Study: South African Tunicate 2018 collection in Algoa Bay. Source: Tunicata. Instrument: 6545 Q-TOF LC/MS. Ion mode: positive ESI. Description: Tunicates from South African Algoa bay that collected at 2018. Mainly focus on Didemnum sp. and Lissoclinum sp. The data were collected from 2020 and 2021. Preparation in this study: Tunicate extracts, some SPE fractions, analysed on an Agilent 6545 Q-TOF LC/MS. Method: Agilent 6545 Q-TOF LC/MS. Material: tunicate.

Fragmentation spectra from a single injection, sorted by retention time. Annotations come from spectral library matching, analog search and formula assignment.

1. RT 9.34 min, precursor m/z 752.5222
752.5223(32%) (precursor); 185.0774(3%); 184.0729(100%)
86.0954(6%) (C5H12N+)
What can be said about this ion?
Fragments are those of a phosphatidylcholine. Mass fits PC 34:5, C42H74NO8P, as [M+H]+. Sum composition; the individual chains are not resolved.

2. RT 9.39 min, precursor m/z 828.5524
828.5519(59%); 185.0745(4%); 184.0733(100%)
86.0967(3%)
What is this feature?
Fragments are those of a phosphatidylcholine. Mass fits PC 40:9, C48H78NO8P, as [M+H]+.

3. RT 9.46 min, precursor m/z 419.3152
150.0278(7%); 149.0226(96%) (C8H5O3+); 121.0270(13%)
86.1005(6%); 85.1008(27%) (C6H13+); 72.0891(8%)
71.0857(64%) (C5H11+); 65.0379(4%); 58.0729(8%)
57.0696(100%) (C4H9+)
Best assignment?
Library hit: Diisononyl phthalate; C26H42O4; [M+H]+; CC(C)CCCCCCOC(=O)c1ccccc1C(=O)OCCCCCCC(C)C. Stereochemistry is not determined. Class: Benzenoids / Benzene and substituted derivatives.

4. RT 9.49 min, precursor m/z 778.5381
778.5381(39%) (precursor); 764.5583(6%); 185.0764(9%)
184.0730(100%); 86.0956(5%) (C5H12N+)
Which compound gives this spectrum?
Level 3: PC 36:6 | C44H76NO8P | [M+H]+.

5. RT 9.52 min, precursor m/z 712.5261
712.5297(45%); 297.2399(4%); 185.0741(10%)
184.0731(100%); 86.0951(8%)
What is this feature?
ether phosphatidylcholine; PC O-32:4; C40H74NO7P; [M+H]+.

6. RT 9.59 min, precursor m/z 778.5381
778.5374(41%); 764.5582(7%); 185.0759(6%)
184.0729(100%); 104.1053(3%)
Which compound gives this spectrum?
phosphatidylcholine; PC 36:6; C44H76NO8P; [M+H]+.

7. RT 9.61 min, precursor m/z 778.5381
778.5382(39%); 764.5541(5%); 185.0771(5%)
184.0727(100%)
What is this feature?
Lipid: PC 36:6 (C44H76NO8P, [M+H]+). Sum composition; the individual chains are not resolved.

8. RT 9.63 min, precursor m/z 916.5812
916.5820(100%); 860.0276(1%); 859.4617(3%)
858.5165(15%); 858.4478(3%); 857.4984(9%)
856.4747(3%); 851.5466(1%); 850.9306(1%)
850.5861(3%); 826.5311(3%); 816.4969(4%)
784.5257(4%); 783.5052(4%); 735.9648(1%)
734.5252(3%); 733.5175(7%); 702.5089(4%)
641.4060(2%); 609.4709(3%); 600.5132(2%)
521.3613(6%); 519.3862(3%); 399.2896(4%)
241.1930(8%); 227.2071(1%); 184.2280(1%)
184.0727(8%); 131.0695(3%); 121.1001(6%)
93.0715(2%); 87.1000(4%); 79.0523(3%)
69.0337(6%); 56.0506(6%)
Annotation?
No confident match or formula.

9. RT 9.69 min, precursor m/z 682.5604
640.6140(5%); 461.3625(16%); 460.3625(53%) (C25H50NO6+)
446.3433(15%); 428.3355(7%) (C24H46NO5+); 407.2742(23%)
328.2305(6%); 236.1484(89%) (C10H22NO5+); 233.1326(23%) (C18H17+)
225.1638(15%) (C17H21+); 191.1788(13%) (C14H23+); 173.0949(14%)
149.0426(14%); 145.1057(17%); 144.1028(46%) (C7H14NO2+)
130.0989(4%); 130.0766(43%) (C10H10+•); 123.1158(27%) (C9H15+)
117.0705(23%) (C9H9+); 117.0525(9%); 111.1190(30%)
109.1026(5%); 107.0836(39%); 88.0782(6%)
86.1035(21%); 85.1004(34%) (C6H13+); 85.0287(38%) (C4H5O2+)
84.0803(31%) (C5H10N+); 81.0689(56%) (C6H9+); 79.0506(7%)
71.0852(100%) (C5H11+); 69.0692(20%) (C5H9+); 67.0536(53%) (C5H7+)
58.0649(83%) (C3H8N+); 56.0572(5%); 55.0533(27%) (C4H7+)
Annotation?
[M+H]+ of DGTS 30:1, C40H75NO7 (rule-based lipid annotation). Only the total of carbons and double bonds is known.

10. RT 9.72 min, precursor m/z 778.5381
778.5378(39%) (precursor); 185.0755(5%); 184.0732(100%)
81.0703(4%) (C6H9+)
Identity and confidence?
Fragments are those of a phosphatidylcholine. Mass fits PC 36:6, C44H76NO8P, as [M+H]+.

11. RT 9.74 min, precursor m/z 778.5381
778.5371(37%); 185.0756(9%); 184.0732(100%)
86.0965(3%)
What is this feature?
phosphatidylcholine; PC 36:6; C44H76NO8P; [M+H]+. Sum composition; the individual chains are not resolved.

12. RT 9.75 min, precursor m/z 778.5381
185.0755(8%); 184.0730(100%); 124.9999(17%) (C2H6O4P+)
104.1065(3%); 86.0962(29%) (C5H12N+); 60.0802(9%) (C3H10N+)
What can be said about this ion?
Fragments are those of a phosphatidylcholine. Mass fits PC 36:6, C44H76NO8P, as [M+H]+. Sum composition; the individual chains are not resolved.

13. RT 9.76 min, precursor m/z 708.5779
708.5753(56%) (precursor); 582.4037(13%); 498.3766(65%) (C28H52NO6+)
497.2678(16%); 486.3765(7%) (C27H52NO6+); 474.3611(12%)
473.3673(44%); 472.3637(100%) (C26H50NO6+); 455.3638(20%)
454.3507(54%) (C26H48NO5+); 446.3498(10%) (C24H48NO6+); 436.3778(10%) (C27H50NO3+)
309.2743(8%); 238.1577(14%) (C17H20N+); 237.1489(27%) (C14H21O3+)
236.1667(9%); 236.1477(16%); 199.1302(25%)
197.0763(10%); 185.0743(11%); 184.0731(96%)
183.1167(11%) (C14H15+); 183.0775(11%); 167.0843(7%)
166.0613(16%); 162.1169(7%); 133.0843(16%)
109.1011(27%) (C8H13+); 104.1054(22%); 97.0628(8%)
89.0594(21%); 86.0958(21%); 71.0850(15%) (C5H11+)
59.0723(36%); 58.0652(14%) (C3H8N+); 55.0550(12%) (C4H7+)
Identity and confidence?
[M+H]+ of DGTS 32:2, C42H77NO7 (rule-based lipid annotation). Sum composition; the individual chains are not resolved.

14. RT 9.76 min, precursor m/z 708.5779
474.3625(4%); 473.3664(14%); 472.3625(5%) (C26H50NO6+)
455.3515(3%); 444.3336(3%); 411.3647(5%)
368.2844(3%); 311.2568(4%); 309.3318(11%)
285.2701(4%); 237.1513(28%); 236.1490(100%) (C10H22NO5+)
218.1385(5%) (C10H20NO4+); 184.0719(60%); 169.1193(6%)
144.1022(13%) (C7H14NO2+); 137.0581(7%); 132.0888(6%)
124.9976(8%); 111.1173(5%) (C8H15+); 111.0429(6%)
109.0996(9%); 105.0683(12%); 105.0545(11%) (C4H9O3+)
95.0847(15%) (C7H11+); 81.0685(3%); 79.0546(6%) (C6H7+)
69.0698(13%) (C5H9+); 60.0809(12%); 59.0734(4%)
58.0731(17%); 58.0647(30%) (C3H8N+); 57.0710(4%)
57.0325(4%); 55.0540(6%) (C4H7+); 55.0171(9%) (C3H3O+)
Identity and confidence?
Lipid: DGTS 32:2 (C42H77NO7, [M+H]+). Only the total of carbons and double bonds is known.

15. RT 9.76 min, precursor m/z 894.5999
894.5988(44%) (precursor); 861.5560(4%); 827.5361(4%)
584.3725(4%); 265.1568(5%) (C12H26O4P+); 248.2695(5%)
185.1344(4%); 185.0754(19%); 184.0732(100%)
What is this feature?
The ion is best explained as C53H85NO8P+.

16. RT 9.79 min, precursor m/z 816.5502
761.4724(6%); 760.4903(8%) (C41H72NNaO8P+ (C4H8 lost)); 759.4968(20%)
759.4141(4%); 758.4768(19%) (C41H70NNaO8P+ (C4H10 lost)); 757.4732(7%) (C42H71NaO8P+ (C3H9N lost))
637.4819(3%); 636.4962(7%); 635.4998(22%)
634.4861(43%); 633.4850(38%); 611.4985(3%)
207.1385(4%); 184.0732(100%); 175.1495(3%)
162.0982(5%); 146.9837(4%); 145.1011(6%) (C11H13+)
137.0933(3%); 124.9980(3%); 123.1159(5%) (C9H15+)
109.1020(4%) (C8H13+); 105.0693(4%); 104.1055(4%)
95.0844(17%); 93.0690(5%) (C7H9+); 89.0595(6%)
86.0972(42%) (C5H12N+); 83.0480(4%); 79.0541(5%) (C6H7+)
77.0370(6%); 71.0869(3%); 71.0491(11%) (C4H7O+)
68.0561(5%); 57.0708(16%); 55.0550(12%) (C4H7+)
Which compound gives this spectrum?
Composition C45H80NNaO8P+; not identified further. Likely class: Glycerophospholipids. (p = 0.91)

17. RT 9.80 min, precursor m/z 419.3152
150.0247(6%); 149.0229(100%) (C8H5O3+); 139.0750(3%)
121.0274(53%) (C7H5O2+); 94.0344(6%); 93.0328(32%) (C6H5O+)
73.0660(5%); 71.0855(25%) (C5H11+); 65.0385(26%) (C5H5+)
58.0736(12%); 57.0695(43%) (C4H9+); 55.0542(5%)
Best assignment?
Diisononyl phthalate, C26H42O4, [M+H]+, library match (level 2). SMILES CC(C)CCCCCCOC(=O)c1ccccc1C(=O)OCCCCCCC(C)C Isomers are not excluded. Belongs to Benzenoids / Benzene and substituted derivatives.

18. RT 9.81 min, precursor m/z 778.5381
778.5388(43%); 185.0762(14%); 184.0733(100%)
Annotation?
Fragments are those of a phosphatidylcholine. Mass fits PC 36:6, C44H76NO8P, as [M+H]+. Only the total of carbons and double bonds is known.
